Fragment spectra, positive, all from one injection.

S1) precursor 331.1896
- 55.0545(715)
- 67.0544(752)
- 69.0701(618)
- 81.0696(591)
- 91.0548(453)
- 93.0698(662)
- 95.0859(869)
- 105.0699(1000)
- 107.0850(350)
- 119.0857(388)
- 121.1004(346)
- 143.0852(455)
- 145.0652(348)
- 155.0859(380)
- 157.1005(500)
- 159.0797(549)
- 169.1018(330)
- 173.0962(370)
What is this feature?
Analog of 9-hydroxy-1,4a-dimethyl-7-propan-2-yl-2,3,4,9,10,10a-hexahydrophenanthrene-1-carboxylic acid (CC(C)c1ccc2c(c1)C(O)CC1C(C)(C(=O)O)CCCC21C); mass difference +13.9793, +O -H2. So [M+H]+ of C20H26O4. The link is tentative. RT 8.1 min.
Fragment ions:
- 173.0962 C12H13O+ (loss of C8H14O3)
- 169.1018 C13H13+ (loss of C7H14O4)
- 159.0797 C11H11O+ (loss of C9H16O3)
- 157.1005 C12H13+ (loss of C8H14O4)
- 155.0859 C12H11+ (loss of C8H16O4)
- 145.0652 C10H9O+ (loss of C10H18O3)
- 143.0852 C11H11+ (loss of C9H16O4)
- 121.1004 C9H13+
- 119.0857 C9H11+
- 107.0850 C8H11+
- 105.0699 C8H9+
- 95.0859 C7H11+
- 93.0698 C7H9+
- 91.0548 C7H7+
- 81.0696 C6H9+
- 69.0701 C5H9+
- 67.0544 C5H7+
- 55.0545 C4H7+

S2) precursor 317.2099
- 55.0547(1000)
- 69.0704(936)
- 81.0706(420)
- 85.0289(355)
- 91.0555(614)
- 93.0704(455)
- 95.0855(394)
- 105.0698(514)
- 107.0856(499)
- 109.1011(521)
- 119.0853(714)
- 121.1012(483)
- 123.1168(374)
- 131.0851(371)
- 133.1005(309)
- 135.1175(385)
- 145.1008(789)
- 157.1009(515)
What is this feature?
Likely formula C20H28O3 ([M+H]+, ion C20H29O3+). RT 8.1 min.
Fragment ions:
- 157.1009 C12H13+ (loss of C8H16O3)
- 145.1008 C11H13+ (loss of C9H16O3)
- 135.1175 C10H15+ (loss of C10H14O3)
- 133.1005 C10H13+ (loss of C10H16O3)
- 131.0851 C10H11+ (loss of C10H18O3)
- 123.1168 C9H15+ (loss of C11H14O3)
- 121.1012 C9H13+ (loss of C11H16O3)
- 119.0853 C9H11+ (loss of C11H18O3)
- 109.1011 C8H13+
- 107.0856 C8H11+
- 105.0698 C8H9+
- 95.0855 C7H11+
- 93.0704 C7H9+
- 85.0289 C4H5O2+
- 81.0706 C6H9+
- 69.0704 C5H9+
- 55.0547 C4H7+
Ranked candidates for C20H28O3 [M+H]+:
- hydroxyretinoate, CC(C=CC1=C(C)C(O)CCC1(C)C)=CC=CC(C)=CC(=O)O: 39%
- C=CC1(C)CC2CCC3C(C)(C(=O)O)CCCC3(C)C2=CC1=O: 12%
- 3,3,4,4-tetrakis(2-methylprop-1-enyl)oxolane-2,5-dione, CC(C)=CC1(C=C(C)C)C(=O)OC(=O)C1(C=C(C)C)C=C(C)C: 7%
- CC(C)c1ccc2c(c1)C(O)CC1C(C)(C(=O)O)CCCC21C: 3%
- none of these: 39%

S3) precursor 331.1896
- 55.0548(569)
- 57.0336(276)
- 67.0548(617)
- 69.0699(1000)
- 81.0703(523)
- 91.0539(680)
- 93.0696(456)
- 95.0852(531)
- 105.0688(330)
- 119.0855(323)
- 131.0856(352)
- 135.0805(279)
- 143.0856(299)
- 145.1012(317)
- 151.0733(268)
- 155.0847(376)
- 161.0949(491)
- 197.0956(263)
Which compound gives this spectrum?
Likely formula C20H26O4 ([M+H]+, ion C20H27O4+). RT 8.1 min.
Fragment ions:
- 197.0956 C14H13O+ (loss of C6H14O3)
- 155.0847 C12H11+ (loss of C8H16O4)
- 145.1012 C11H13+ (loss of C9H14O4)
- 143.0856 C11H11+ (loss of C9H16O4)
- 135.0805 C9H11O+ (loss of C11H16O3)
- 131.0856 C10H11+
- 119.0855 C9H11+
- 95.0852 C7H11+
- 93.0696 C7H9+
- 91.0539 C7H7+
- 81.0703 C6H9+
- 69.0699 C5H9+
- 67.0548 C5H7+
- 57.0336 C3H5O+
- 55.0548 C4H7+

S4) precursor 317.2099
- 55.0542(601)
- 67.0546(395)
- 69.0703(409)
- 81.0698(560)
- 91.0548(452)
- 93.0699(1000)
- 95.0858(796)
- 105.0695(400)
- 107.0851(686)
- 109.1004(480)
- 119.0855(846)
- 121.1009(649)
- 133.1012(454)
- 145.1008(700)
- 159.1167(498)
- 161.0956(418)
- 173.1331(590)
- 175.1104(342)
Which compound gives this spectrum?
Likely formula C20H28O3 ([M+H]+, ion C20H29O3+). RT 8.1 min.
Fragment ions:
- 173.1331 C13H17+ (loss of C7H12O3)
- 161.0956 C11H13O+ (loss of C9H16O2)
- 159.1167 C12H15+ (loss of C8H14O3)
- 145.1008 C11H13+ (loss of C9H16O3)
- 133.1012 C10H13+ (loss of C10H16O3)
- 121.1009 C9H13+ (loss of C11H16O3)
- 119.0855 C9H11+ (loss of C11H18O3)
- 109.1004 C8H13+
- 107.0851 C8H11+
- 105.0695 C8H9+
- 95.0858 C7H11+
- 93.0699 C7H9+
- 91.0548 C7H7+
- 81.0698 C6H9+
- 69.0703 C5H9+
- 67.0546 C5H7+
- 55.0542 C4H7+

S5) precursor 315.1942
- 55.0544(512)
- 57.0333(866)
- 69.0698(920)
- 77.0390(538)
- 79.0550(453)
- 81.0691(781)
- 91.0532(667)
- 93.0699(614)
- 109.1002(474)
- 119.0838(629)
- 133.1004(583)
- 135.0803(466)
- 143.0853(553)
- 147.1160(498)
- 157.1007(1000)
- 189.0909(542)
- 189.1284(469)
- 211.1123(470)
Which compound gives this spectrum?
Ion formula C20H27O3+; adduct and structure open. RT 8.2 min.
Fragment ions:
- 211.1123 C15H15O+ (loss of C5H12O2)
- 189.1284 C13H17O+ (loss of C7H10O2)
- 189.0909 C12H13O2+ (loss of C8H14O)
- 157.1007 C12H13+ (loss of C8H14O3)
- 147.1160 C11H15+ (loss of C9H12O3)
- 143.0853 C11H11+ (loss of C9H16O3)
- 135.0803 C9H11O+ (loss of C11H16O2)
- 133.1004 C10H13+ (loss of C10H14O3)
- 93.0699 C7H9+
- 81.0691 C6H9+
- 79.0550 C6H7+
- 77.0390 C6H5+
- 69.0698 C5H9+
- 57.0333 C3H5O+
- 55.0544 C4H7+
Ranked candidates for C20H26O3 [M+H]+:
- 4-Oxoretinoic acid, CC(C=CC1=C(C)C(=O)CCC1(C)C)=CC=CC(C)=CC(=O)O: 14%
- Sikkimenoid E from S.guyanensis, C=C1CCC2C(C3C(C)C(=O)C4=C(C(=O)C(C)C4O)C13)C2(C)C: 5%
- none of these: 81%

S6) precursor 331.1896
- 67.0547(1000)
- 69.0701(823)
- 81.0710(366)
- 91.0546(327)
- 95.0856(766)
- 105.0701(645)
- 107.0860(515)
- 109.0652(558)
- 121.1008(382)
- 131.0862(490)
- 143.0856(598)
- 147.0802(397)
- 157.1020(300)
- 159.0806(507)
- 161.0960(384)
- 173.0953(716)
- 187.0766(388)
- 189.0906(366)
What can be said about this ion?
Likely formula C20H26O4 ([M+H]+, ion C20H27O4+). RT 8.2 min.
Fragment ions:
- 189.0906 C12H13O2+ (loss of C8H14O2)
- 173.0953 C12H13O+ (loss of C8H14O3)
- 161.0960 C11H13O+ (loss of C9H14O3)
- 159.0806 C11H11O+ (loss of C9H16O3)
- 157.1020 C12H13+ (loss of C8H14O4)
- 147.0802 C10H11O+ (loss of C10H16O3)
- 143.0856 C11H11+ (loss of C9H16O4)
- 131.0862 C10H11+
- 121.1008 C9H13+
- 109.0652 C7H9O+
- 107.0860 C8H11+
- 105.0701 C8H9+
- 95.0856 C7H11+
- 91.0546 C7H7+
- 69.0701 C5H9+
- 67.0547 C5H7+

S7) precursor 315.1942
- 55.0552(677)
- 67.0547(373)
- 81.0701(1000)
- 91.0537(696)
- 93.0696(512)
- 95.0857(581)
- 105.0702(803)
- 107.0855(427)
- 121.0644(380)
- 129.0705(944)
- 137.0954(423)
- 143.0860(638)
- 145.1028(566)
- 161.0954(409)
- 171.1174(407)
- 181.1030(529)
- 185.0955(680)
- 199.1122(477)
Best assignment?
Ion formula C20H27O3+; adduct and structure open. RT 8.2 min.
Fragment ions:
- 199.1122 C14H15O+ (loss of C6H12O2)
- 185.0955 C13H13O+ (loss of C7H14O2)
- 171.1174 C13H15+ (loss of C7H12O3)
- 161.0954 C11H13O+ (loss of C9H14O2)
- 143.0860 C11H11+ (loss of C9H16O3)
- 137.0954 C9H13O+ (loss of C11H14O2)
- 129.0705 C10H9+ (loss of C10H18O3)
- 121.0644 C8H9O+ (loss of C12H18O2)
- 107.0855 C8H11+
- 105.0702 C8H9+
- 95.0857 C7H11+
- 93.0696 C7H9+
- 91.0537 C7H7+
- 81.0701 C6H9+
- 67.0547 C5H7+
- 55.0552 C4H7+
Ranked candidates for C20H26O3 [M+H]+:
- 4-Oxoretinoic acid, CC(C=CC1=C(C)C(=O)CCC1(C)C)=CC=CC(C)=CC(=O)O: 13%
- none of these: 87%

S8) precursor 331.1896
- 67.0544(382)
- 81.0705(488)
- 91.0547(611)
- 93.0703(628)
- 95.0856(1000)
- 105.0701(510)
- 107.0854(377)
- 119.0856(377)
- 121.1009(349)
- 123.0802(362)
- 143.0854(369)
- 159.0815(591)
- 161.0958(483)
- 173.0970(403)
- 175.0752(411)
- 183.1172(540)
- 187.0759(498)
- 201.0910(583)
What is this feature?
Likely formula C20H26O4 ([M+H]+, ion C20H27O4+). RT 8.2 min.
Fragment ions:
- 201.0910 C13H13O2+ (loss of C7H14O2)
- 187.0759 C12H11O2+ (loss of C8H16O2)
- 183.1172 C14H15+ (loss of C6H12O4)
- 175.0752 C11H11O2+ (loss of C9H16O2)
- 173.0970 C12H13O+ (loss of C8H14O3)
- 161.0958 C11H13O+ (loss of C9H14O3)
- 159.0815 C11H11O+ (loss of C9H16O3)
- 143.0854 C11H11+ (loss of C9H16O4)
- 123.0802 C8H11O+
- 121.1009 C9H13+
- 119.0856 C9H11+
- 107.0854 C8H11+
- 105.0701 C8H9+
- 95.0856 C7H11+
- 93.0703 C7H9+
- 91.0547 C7H7+
- 81.0705 C6H9+
- 67.0544 C5H7+

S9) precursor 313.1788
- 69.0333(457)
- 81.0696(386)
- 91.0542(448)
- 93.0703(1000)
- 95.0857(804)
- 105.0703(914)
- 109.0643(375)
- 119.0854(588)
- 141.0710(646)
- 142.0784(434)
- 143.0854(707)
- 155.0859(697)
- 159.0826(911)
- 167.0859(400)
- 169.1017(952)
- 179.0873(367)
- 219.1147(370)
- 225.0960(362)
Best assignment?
Ion formula C20H25O3+; adduct and structure open. RT 8.2 min.
Fragment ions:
- 169.1017 C13H13+ (loss of C7H12O3)
- 167.0859 C13H11+ (loss of C7H14O3)
- 155.0859 C12H11+ (loss of C8H14O3)
- 143.0854 C11H11+ (loss of C9H14O3)
- 142.0784 C11H10+•
- 119.0854 C9H11+ (loss of C11H14O3)
- 109.0643 C7H9O+
- 105.0703 C8H9+
- 95.0857 C7H11+
- 93.0703 C7H9+
- 91.0542 C7H7+
- 81.0696 C6H9+
- 69.0333 C4H5O+
Ranked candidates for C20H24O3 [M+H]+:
- trenbolone acetate, CC(=O)OC1CCC2C3CCC4=CC(=O)CCC4=C3C=CC12C: 24%
- none of these: 76%

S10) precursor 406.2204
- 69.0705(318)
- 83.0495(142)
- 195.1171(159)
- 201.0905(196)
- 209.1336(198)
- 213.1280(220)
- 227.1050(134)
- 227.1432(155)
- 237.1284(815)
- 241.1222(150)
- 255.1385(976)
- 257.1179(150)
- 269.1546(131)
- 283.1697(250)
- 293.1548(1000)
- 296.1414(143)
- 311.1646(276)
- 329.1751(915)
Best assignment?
Likely formula C22H28O6 ([M+NH4]+, ion C22H32NO6+). RT 8.2 min.
Fragment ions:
- 329.1751 C20H25O4+ (loss of C2H7NO2)
- 311.1646 C20H23O3+ (loss of C2H9NO3)
- 296.1414 C19H20O3+•
- 293.1548 C20H21O2+ (loss of C2H11NO4)
- 283.1697 C19H23O2+ (loss of C3H9NO4)
- 269.1546 C18H21O2+ (loss of C4H11NO4)
- 257.1179 C16H17O3+ (loss of C6H15NO3)
- 255.1385 C17H19O2+ (loss of C5H13NO4)
- 241.1222 C16H17O2+ (loss of C6H15NO4)
- 227.1432 C16H19O+ (loss of C6H13NO5)
- 213.1280 C15H17O+ (loss of C7H15NO5)
- 201.0905 C13H13O2+
- 195.1171 C15H15+
- 83.0495 C5H7O+
- 69.0705 C5H9+

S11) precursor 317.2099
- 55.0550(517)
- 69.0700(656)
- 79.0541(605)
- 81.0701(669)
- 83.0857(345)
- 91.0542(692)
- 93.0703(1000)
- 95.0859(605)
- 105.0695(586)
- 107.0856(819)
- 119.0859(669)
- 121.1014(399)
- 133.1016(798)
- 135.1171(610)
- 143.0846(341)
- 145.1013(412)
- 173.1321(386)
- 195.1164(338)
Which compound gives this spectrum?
Likely formula C20H28O3 ([M+H]+, ion C20H29O3+). RT 8.2 min.
Fragment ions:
- 173.1321 C13H17+ (loss of C7H12O3)
- 145.1013 C11H13+ (loss of C9H16O3)
- 143.0846 C11H11+ (loss of C9H18O3)
- 135.1171 C10H15+ (loss of C10H14O3)
- 133.1016 C10H13+ (loss of C10H16O3)
- 121.1014 C9H13+ (loss of C11H16O3)
- 119.0859 C9H11+ (loss of C11H18O3)
- 107.0856 C8H11+
- 105.0695 C8H9+
- 95.0859 C7H11+
- 93.0703 C7H9+
- 91.0542 C7H7+
- 83.0857 C6H11+
- 81.0701 C6H9+
- 79.0541 C6H7+
- 69.0700 C5H9+
- 55.0550 C4H7+
Ranked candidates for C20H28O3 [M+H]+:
- C=CC1(C)CC2CCC3C(C)(C(=O)O)CCCC3(C)C2=CC1=O: 20%
- CC(C)c1ccc2c(c1)C(O)CC1C(C)(C(=O)O)CCCC21C: 9%
- hydroxyretinoate, CC(C=CC1=C(C)C(O)CCC1(C)C)=CC=CC(C)=CC(=O)O: 8%
- none of these: 63%

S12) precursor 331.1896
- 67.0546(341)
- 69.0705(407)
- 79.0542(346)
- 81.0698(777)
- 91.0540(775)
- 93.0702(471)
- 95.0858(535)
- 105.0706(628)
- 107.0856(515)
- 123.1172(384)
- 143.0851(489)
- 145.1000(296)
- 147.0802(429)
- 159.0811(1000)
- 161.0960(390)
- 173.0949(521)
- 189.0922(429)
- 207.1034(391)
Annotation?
Ion formula C20H27O4+; adduct and structure open. RT 8.2 min.
Fragment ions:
- 161.0960 C11H13O+ (loss of C9H14O3)
- 159.0811 C11H11O+ (loss of C9H16O3)
- 147.0802 C10H11O+ (loss of C10H16O3)
- 143.0851 C11H11+ (loss of C9H16O4)
- 123.1172 C9H15+
- 107.0856 C8H11+
- 105.0706 C8H9+
- 95.0858 C7H11+
- 93.0702 C7H9+
- 91.0540 C7H7+
- 81.0698 C6H9+
- 79.0542 C6H7+
- 69.0705 C5H9+
- 67.0546 C5H7+

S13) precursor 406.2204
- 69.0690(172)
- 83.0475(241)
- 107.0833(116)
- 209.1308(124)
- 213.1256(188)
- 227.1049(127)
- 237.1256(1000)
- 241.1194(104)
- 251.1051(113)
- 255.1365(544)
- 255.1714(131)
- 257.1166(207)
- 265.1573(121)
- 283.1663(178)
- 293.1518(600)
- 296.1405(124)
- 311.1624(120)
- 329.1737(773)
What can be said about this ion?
Unassigned. RT 8.3 min.

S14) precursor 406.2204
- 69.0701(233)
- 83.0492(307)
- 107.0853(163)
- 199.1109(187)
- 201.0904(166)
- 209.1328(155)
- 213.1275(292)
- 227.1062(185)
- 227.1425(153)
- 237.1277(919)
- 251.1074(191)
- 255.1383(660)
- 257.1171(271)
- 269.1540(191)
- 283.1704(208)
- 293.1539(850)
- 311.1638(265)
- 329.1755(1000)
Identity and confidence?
Likely formula C22H28O6 ([M+NH4]+, ion C22H32NO6+). RT 8.3 min.
Fragment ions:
- 329.1755 C20H25O4+ (loss of C2H7NO2)
- 311.1638 C20H23O3+ (loss of C2H9NO3)
- 293.1539 C20H21O2+ (loss of C2H11NO4)
- 283.1704 C19H23O2+ (loss of C3H9NO4)
- 269.1540 C18H21O2+ (loss of C4H11NO4)
- 257.1171 C16H17O3+ (loss of C6H15NO3)
- 255.1383 C17H19O2+ (loss of C5H13NO4)
- 227.1425 C16H19O+ (loss of C6H13NO5)
- 227.1062 C15H15O2+ (loss of C7H17NO4)
- 213.1275 C15H17O+ (loss of C7H15NO5)
- 209.1328 C16H17+ (loss of C6H15NO6)
- 201.0904 C13H13O2+
- 199.1109 C14H15O+
- 107.0853 C8H11+
- 83.0492 C5H7O+
- 69.0701 C5H9+

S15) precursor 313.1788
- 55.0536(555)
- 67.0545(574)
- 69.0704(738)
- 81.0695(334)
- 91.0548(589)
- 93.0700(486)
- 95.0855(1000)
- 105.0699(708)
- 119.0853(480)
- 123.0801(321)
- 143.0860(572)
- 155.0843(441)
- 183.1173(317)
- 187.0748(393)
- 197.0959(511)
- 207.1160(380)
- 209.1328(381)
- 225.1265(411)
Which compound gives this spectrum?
Tentative composition C20H25O3+. RT 8.3 min.
Fragment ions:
- 225.1265 C16H17O+ (loss of C4H8O2)
- 209.1328 C16H17+ (loss of C4H8O3)
- 207.1160 C16H15+ (loss of C4H10O3)
- 197.0959 C14H13O+ (loss of C6H12O2)
- 187.0748 C12H11O2+ (loss of C8H14O)
- 183.1173 C14H15+ (loss of C6H10O3)
- 143.0860 C11H11+ (loss of C9H14O3)
- 123.0801 C8H11O+ (loss of C12H14O2)
- 119.0853 C9H11+ (loss of C11H14O3)
- 105.0699 C8H9+
- 95.0855 C7H11+
- 93.0700 C7H9+
- 91.0548 C7H7+
- 81.0695 C6H9+
- 69.0704 C5H9+
- 67.0545 C5H7+
- 55.0536 C4H7+

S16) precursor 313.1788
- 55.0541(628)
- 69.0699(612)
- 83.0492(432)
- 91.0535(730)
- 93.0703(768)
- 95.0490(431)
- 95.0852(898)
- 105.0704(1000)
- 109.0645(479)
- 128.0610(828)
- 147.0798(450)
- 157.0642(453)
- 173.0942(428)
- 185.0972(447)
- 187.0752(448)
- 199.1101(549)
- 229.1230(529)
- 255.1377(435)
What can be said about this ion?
Ion formula C20H25O3+; adduct and structure open. RT 8.3 min.
Fragment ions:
- 255.1377 C17H19O2+ (loss of C3H6O)
- 229.1230 C15H17O2+ (loss of C5H8O)
- 187.0752 C12H11O2+ (loss of C8H14O)
- 157.0642 C11H9O+ (loss of C9H16O2)
- 147.0798 C10H11O+ (loss of C10H14O2)
- 109.0645 C7H9O+
- 105.0704 C8H9+
- 95.0852 C7H11+
- 95.0490 C6H7O+
- 93.0703 C7H9+
- 91.0535 C7H7+
- 83.0492 C5H7O+
- 69.0699 C5H9+
- 55.0541 C4H7+
Ranked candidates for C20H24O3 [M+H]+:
- trenbolone acetate, CC(=O)OC1CCC2C3CCC4=CC(=O)CCC4=C3C=CC12C: 16%
- C=C(C)C1CCC(=C)C2C3=C(CC(C)C3=O)C(=O)OC(C)=CC12: 7%
- Jatrophone, CC1=CC2=CC(C)CC23OC(=C(C)C3=O)CC(C)(C)C=CC1=O: 4%
- none of these: 73%

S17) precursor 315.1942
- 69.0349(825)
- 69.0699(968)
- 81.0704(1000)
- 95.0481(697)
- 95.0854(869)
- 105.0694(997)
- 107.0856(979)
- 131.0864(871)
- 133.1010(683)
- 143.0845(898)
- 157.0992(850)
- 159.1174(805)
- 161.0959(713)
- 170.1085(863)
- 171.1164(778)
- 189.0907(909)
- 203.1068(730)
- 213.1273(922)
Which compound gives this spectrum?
Ion formula C20H27O3+; adduct and structure open. RT 8.3 min.
Fragment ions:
- 213.1273 C15H17O+ (loss of C5H10O2)
- 203.1068 C13H15O2+ (loss of C7H12O)
- 189.0907 C12H13O2+ (loss of C8H14O)
- 171.1164 C13H15+ (loss of C7H12O3)
- 170.1085 C13H14+•
- 161.0959 C11H13O+ (loss of C9H14O2)
- 159.1174 C12H15+ (loss of C8H12O3)
- 133.1010 C10H13+ (loss of C10H14O3)
- 131.0864 C10H11+ (loss of C10H16O3)
- 107.0856 C8H11+
- 105.0694 C8H9+
- 95.0854 C7H11+
- 81.0704 C6H9+
- 69.0699 C5H9+

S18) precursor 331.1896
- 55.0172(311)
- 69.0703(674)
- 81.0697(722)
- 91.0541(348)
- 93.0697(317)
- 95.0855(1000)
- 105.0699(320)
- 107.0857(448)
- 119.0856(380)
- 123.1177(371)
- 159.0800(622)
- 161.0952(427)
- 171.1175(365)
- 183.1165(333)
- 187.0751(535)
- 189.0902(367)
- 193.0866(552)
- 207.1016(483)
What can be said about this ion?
Ion formula C20H27O4+; adduct and structure open. RT 8.3 min.
Fragment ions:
- 207.1016 C12H15O3+ (loss of C8H12O)
- 193.0866 C11H13O3+ (loss of C9H14O)
- 189.0902 C12H13O2+ (loss of C8H14O2)
- 187.0751 C12H11O2+ (loss of C8H16O2)
- 183.1165 C14H15+ (loss of C6H12O4)
- 171.1175 C13H15+ (loss of C7H12O4)
- 161.0952 C11H13O+ (loss of C9H14O3)
- 159.0800 C11H11O+ (loss of C9H16O3)
- 123.1177 C9H15+
- 119.0856 C9H11+
- 107.0857 C8H11+
- 105.0699 C8H9+
- 95.0855 C7H11+
- 93.0697 C7H9+
- 91.0541 C7H7+
- 81.0697 C6H9+
- 69.0703 C5H9+
- 55.0172 C3H3O+

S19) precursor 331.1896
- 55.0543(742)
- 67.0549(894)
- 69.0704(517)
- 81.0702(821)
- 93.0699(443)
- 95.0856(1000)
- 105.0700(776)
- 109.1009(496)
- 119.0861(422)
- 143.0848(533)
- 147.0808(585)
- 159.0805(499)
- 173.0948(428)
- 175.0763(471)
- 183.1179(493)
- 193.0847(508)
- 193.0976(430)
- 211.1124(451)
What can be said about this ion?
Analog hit: 9-hydroxy-1,4a-dimethyl-7-propan-2-yl-2,3,4,9,10,10a-hexahydrophenanthrene-1-carboxylic acid | CC(C)c1ccc2c(c1)C(O)CC1C(C)(C(=O)O)CCCC21C | [M+H]+ | delta +13.9793 | +O -H2. Formula C20H26O4, [M+H]+. Treat the relationship as a lead only. RT 8.4 min.
Fragment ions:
- 211.1124 C15H15O+ (loss of C5H12O3)
- 183.1179 C14H15+ (loss of C6H12O4)
- 175.0763 C11H11O2+ (loss of C9H16O2)
- 159.0805 C11H11O+ (loss of C9H16O3)
- 147.0808 C10H11O+ (loss of C10H16O3)
- 143.0848 C11H11+ (loss of C9H16O4)
- 119.0861 C9H11+
- 109.1009 C8H13+
- 105.0700 C8H9+
- 95.0856 C7H11+
- 93.0699 C7H9+
- 81.0702 C6H9+
- 69.0704 C5H9+
- 67.0549 C5H7+
- 55.0543 C4H7+

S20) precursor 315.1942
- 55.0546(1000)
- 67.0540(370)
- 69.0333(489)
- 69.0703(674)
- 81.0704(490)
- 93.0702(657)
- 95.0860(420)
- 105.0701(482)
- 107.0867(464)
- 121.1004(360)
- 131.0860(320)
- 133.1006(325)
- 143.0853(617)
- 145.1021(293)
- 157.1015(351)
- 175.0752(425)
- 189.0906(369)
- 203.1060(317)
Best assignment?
Ion formula C20H27O3+; adduct and structure open. RT 8.4 min.
Fragment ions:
- 203.1060 C13H15O2+ (loss of C7H12O)
- 189.0906 C12H13O2+ (loss of C8H14O)
- 175.0752 C11H11O2+ (loss of C9H16O)
- 157.1015 C12H13+ (loss of C8H14O3)
- 145.1021 C11H13+ (loss of C9H14O3)
- 143.0853 C11H11+ (loss of C9H16O3)
- 133.1006 C10H13+ (loss of C10H14O3)
- 131.0860 C10H11+ (loss of C10H16O3)
- 121.1004 C9H13+ (loss of C11H14O3)
- 105.0701 C8H9+
- 95.0860 C7H11+
- 93.0702 C7H9+
- 81.0704 C6H9+
- 69.0703 C5H9+
- 69.0333 C4H5O+
- 67.0540 C5H7+
- 55.0546 C4H7+

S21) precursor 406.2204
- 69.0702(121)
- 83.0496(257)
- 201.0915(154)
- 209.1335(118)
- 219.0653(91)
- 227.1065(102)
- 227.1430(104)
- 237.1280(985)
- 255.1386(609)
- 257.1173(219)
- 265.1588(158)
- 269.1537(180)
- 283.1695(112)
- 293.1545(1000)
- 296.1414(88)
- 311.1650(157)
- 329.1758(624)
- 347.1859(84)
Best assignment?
Likely formula C22H28O6 ([M+NH4]+, ion C22H32NO6+). RT 8.4 min.
Fragment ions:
- 347.1859 C20H27O5+ (loss of C2H5NO)
- 329.1758 C20H25O4+ (loss of C2H7NO2)
- 311.1650 C20H23O3+ (loss of C2H9NO3)
- 293.1545 C20H21O2+ (loss of C2H11NO4)
- 283.1695 C19H23O2+ (loss of C3H9NO4)
- 269.1537 C18H21O2+ (loss of C4H11NO4)
- 265.1588 C19H21O+ (loss of C3H11NO5)
- 257.1173 C16H17O3+ (loss of C6H15NO3)
- 255.1386 C17H19O2+ (loss of C5H13NO4)
- 227.1430 C16H19O+ (loss of C6H13NO5)
- 227.1065 C15H15O2+ (loss of C7H17NO4)
- 219.0653 C12H11O4+ (loss of C10H21NO2)
- 209.1335 C16H17+ (loss of C6H15NO6)
- 201.0915 C13H13O2+
- 83.0496 C5H7O+
- 69.0702 C5H9+

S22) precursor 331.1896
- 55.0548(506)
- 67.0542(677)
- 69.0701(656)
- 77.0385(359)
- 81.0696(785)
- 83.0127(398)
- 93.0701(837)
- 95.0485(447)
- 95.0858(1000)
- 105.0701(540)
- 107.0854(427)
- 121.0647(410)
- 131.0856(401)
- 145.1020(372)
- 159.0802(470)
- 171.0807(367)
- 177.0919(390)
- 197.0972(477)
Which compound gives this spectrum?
Likely formula C20H26O4 ([M+H]+, ion C20H27O4+). RT 8.4 min.
Fragment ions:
- 177.0919 C11H13O2+ (loss of C9H14O2)
- 171.0807 C12H11O+ (loss of C8H16O3)
- 159.0802 C11H11O+ (loss of C9H16O3)
- 145.1020 C11H13+ (loss of C9H14O4)
- 131.0856 C10H11+
- 121.0647 C8H9O+
- 107.0854 C8H11+
- 105.0701 C8H9+
- 95.0858 C7H11+
- 95.0485 C6H7O+
- 93.0701 C7H9+
- 83.0127 C4H3O2+
- 81.0696 C6H9+
- 77.0385 C6H5+
- 69.0701 C5H9+
- 67.0542 C5H7+
- 55.0548 C4H7+

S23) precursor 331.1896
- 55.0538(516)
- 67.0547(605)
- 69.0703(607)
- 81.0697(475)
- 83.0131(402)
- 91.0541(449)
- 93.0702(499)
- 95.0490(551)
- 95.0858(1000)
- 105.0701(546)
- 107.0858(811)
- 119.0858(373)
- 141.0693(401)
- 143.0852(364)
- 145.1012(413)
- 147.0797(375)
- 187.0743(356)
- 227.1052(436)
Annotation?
Likely formula C20H26O4 ([M+H]+, ion C20H27O4+). RT 8.4 min.
Fragment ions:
- 147.0797 C10H11O+ (loss of C10H16O3)
- 145.1012 C11H13+ (loss of C9H14O4)
- 143.0852 C11H11+ (loss of C9H16O4)
- 141.0693 C11H9+ (loss of C9H18O4)
- 119.0858 C9H11+
- 107.0858 C8H11+
- 105.0701 C8H9+
- 95.0858 C7H11+
- 95.0490 C6H7O+
- 93.0702 C7H9+
- 91.0541 C7H7+
- 83.0131 C4H3O2+
- 81.0697 C6H9+
- 69.0703 C5H9+
- 67.0547 C5H7+
- 55.0538 C4H7+

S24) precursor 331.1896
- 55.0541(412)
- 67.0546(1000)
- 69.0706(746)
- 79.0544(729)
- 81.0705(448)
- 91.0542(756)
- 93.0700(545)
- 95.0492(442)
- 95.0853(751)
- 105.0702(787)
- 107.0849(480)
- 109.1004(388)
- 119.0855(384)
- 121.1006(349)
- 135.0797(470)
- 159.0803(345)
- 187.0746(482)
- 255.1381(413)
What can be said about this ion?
Likely formula C20H26O4 ([M+H]+, ion C20H27O4+). RT 8.4 min.
Fragment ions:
- 255.1381 C17H19O2+ (loss of C3H8O2)
- 187.0746 C12H11O2+ (loss of C8H16O2)
- 159.0803 C11H11O+ (loss of C9H16O3)
- 135.0797 C9H11O+ (loss of C11H16O3)
- 121.1006 C9H13+
- 119.0855 C9H11+
- 109.1004 C8H13+
- 107.0849 C8H11+
- 105.0702 C8H9+
- 95.0853 C7H11+
- 95.0492 C6H7O+
- 93.0700 C7H9+
- 91.0542 C7H7+
- 81.0705 C6H9+
- 79.0544 C6H7+
- 69.0706 C5H9+
- 67.0546 C5H7+
- 55.0541 C4H7+

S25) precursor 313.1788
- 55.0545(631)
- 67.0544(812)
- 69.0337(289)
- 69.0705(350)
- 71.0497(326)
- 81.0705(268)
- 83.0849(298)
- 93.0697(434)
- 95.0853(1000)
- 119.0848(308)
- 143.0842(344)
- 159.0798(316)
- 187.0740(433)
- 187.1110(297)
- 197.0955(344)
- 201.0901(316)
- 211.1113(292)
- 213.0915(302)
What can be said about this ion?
Ion formula C20H25O3+; adduct and structure open. RT 8.4 min.
Fragment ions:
- 213.0915 C14H13O2+ (loss of C6H12O)
- 211.1113 C15H15O+ (loss of C5H10O2)
- 197.0955 C14H13O+ (loss of C6H12O2)
- 187.1110 C13H15O+ (loss of C7H10O2)
- 159.0798 C11H11O+ (loss of C9H14O2)
- 119.0848 C9H11+ (loss of C11H14O3)
- 95.0853 C7H11+
- 93.0697 C7H9+
- 83.0849 C6H11+
- 81.0705 C6H9+
- 71.0497 C4H7O+
- 69.0705 C5H9+
- 69.0337 C4H5O+
- 67.0544 C5H7+
- 55.0545 C4H7+

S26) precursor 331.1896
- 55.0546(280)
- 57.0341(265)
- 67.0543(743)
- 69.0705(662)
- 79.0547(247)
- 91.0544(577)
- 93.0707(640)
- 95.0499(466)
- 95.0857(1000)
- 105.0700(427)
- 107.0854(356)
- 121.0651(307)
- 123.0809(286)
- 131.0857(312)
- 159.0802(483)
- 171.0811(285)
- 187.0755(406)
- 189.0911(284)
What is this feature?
Level 3: related to the [M+H]+ ion of 9-hydroxy-1,4a-dimethyl-7-propan-2-yl-2,3,4,9,10,10a-hexahydrophenanthrene-1-carboxylic acid, CC(C)c1ccc2c(c1)C(O)CC1C(C)(C(=O)O)CCCC21C, with +O -H2 (+13.9793 Da). So [M+H]+ of C20H26O4. The formula is firmer than the structure. RT 8.4 min.
Fragment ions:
- 189.0911 C12H13O2+ (loss of C8H14O2)
- 187.0755 C12H11O2+ (loss of C8H16O2)
- 171.0811 C12H11O+ (loss of C8H16O3)
- 159.0802 C11H11O+ (loss of C9H16O3)
- 131.0857 C10H11+
- 123.0809 C8H11O+
- 121.0651 C8H9O+
- 107.0854 C8H11+
- 105.0700 C8H9+
- 95.0857 C7H11+
- 95.0499 C6H7O+
- 93.0707 C7H9+
- 91.0544 C7H7+
- 79.0547 C6H7+
- 69.0705 C5H9+
- 67.0543 C5H7+
- 55.0546 C4H7+

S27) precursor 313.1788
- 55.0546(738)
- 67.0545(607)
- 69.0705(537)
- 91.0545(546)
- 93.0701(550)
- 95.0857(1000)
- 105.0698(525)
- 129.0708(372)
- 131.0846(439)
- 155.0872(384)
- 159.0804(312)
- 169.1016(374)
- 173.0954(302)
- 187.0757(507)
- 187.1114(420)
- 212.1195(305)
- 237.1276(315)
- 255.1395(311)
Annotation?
Ion formula C20H25O3+; adduct and structure open. RT 8.4 min.
Fragment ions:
- 237.1276 C17H17O+ (loss of C3H8O2)
- 212.1195 C15H16O+•
- 187.1114 C13H15O+ (loss of C7H10O2)
- 187.0757 C12H11O2+ (loss of C8H14O)
- 173.0954 C12H13O+ (loss of C8H12O2)
- 169.1016 C13H13+ (loss of C7H12O3)
- 159.0804 C11H11O+ (loss of C9H14O2)
- 131.0846 C10H11+ (loss of C10H14O3)
- 129.0708 C10H9+ (loss of C10H16O3)
- 105.0698 C8H9+
- 95.0857 C7H11+
- 93.0701 C7H9+
- 91.0545 C7H7+
- 69.0705 C5H9+
- 67.0545 C5H7+
- 55.0546 C4H7+

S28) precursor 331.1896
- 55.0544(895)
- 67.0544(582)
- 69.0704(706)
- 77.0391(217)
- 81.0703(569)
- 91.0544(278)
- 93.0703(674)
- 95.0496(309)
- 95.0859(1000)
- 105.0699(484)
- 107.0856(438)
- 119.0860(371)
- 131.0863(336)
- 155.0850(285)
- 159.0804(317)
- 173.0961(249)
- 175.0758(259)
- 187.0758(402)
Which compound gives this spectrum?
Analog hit: 9-hydroxy-1,4a-dimethyl-7-propan-2-yl-2,3,4,9,10,10a-hexahydrophenanthrene-1-carboxylic acid | CC(C)c1ccc2c(c1)C(O)CC1C(C)(C(=O)O)CCCC21C | [M+H]+ | delta +13.9793 | +O -H2. That gives C20H26O4 ([M+H]+). Treat the relationship as a lead only. RT 8.4 min.
Fragment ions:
- 187.0758 C12H11O2+ (loss of C8H16O2)
- 175.0758 C11H11O2+ (loss of C9H16O2)
- 173.0961 C12H13O+ (loss of C8H14O3)
- 159.0804 C11H11O+ (loss of C9H16O3)
- 155.0850 C12H11+ (loss of C8H16O4)
- 131.0863 C10H11+
- 119.0860 C9H11+
- 107.0856 C8H11+
- 105.0699 C8H9+
- 95.0859 C7H11+
- 95.0496 C6H7O+
- 93.0703 C7H9+
- 91.0544 C7H7+
- 81.0703 C6H9+
- 69.0704 C5H9+
- 67.0544 C5H7+
- 55.0544 C4H7+

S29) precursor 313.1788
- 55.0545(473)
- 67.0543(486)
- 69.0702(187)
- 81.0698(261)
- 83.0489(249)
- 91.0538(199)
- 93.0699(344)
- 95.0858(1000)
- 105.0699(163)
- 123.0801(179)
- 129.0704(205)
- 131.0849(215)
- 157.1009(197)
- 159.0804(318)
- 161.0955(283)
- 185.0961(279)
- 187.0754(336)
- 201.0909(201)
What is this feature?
Ion formula C20H25O3+; adduct and structure open. RT 8.4 min.
Fragment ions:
- 201.0909 C13H13O2+ (loss of C7H12O)
- 187.0754 C12H11O2+ (loss of C8H14O)
- 185.0961 C13H13O+ (loss of C7H12O2)
- 161.0955 C11H13O+ (loss of C9H12O2)
- 159.0804 C11H11O+ (loss of C9H14O2)
- 157.1009 C12H13+ (loss of C8H12O3)
- 131.0849 C10H11+ (loss of C10H14O3)
- 129.0704 C10H9+ (loss of C10H16O3)
- 123.0801 C8H11O+ (loss of C12H14O2)
- 105.0699 C8H9+
- 95.0858 C7H11+
- 93.0699 C7H9+
- 91.0538 C7H7+
- 83.0489 C5H7O+
- 81.0698 C6H9+
- 69.0702 C5H9+
- 67.0543 C5H7+
- 55.0545 C4H7+

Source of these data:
Organism: Sandwithia guyanensis
Instrument: 6520 Quadrupole Time-of-Flight LC/MS
Preparation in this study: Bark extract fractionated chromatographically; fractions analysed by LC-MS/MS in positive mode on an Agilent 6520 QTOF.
Fraction: F9
Material: bark
Title: Sandwithia guyanensis extract and fractions
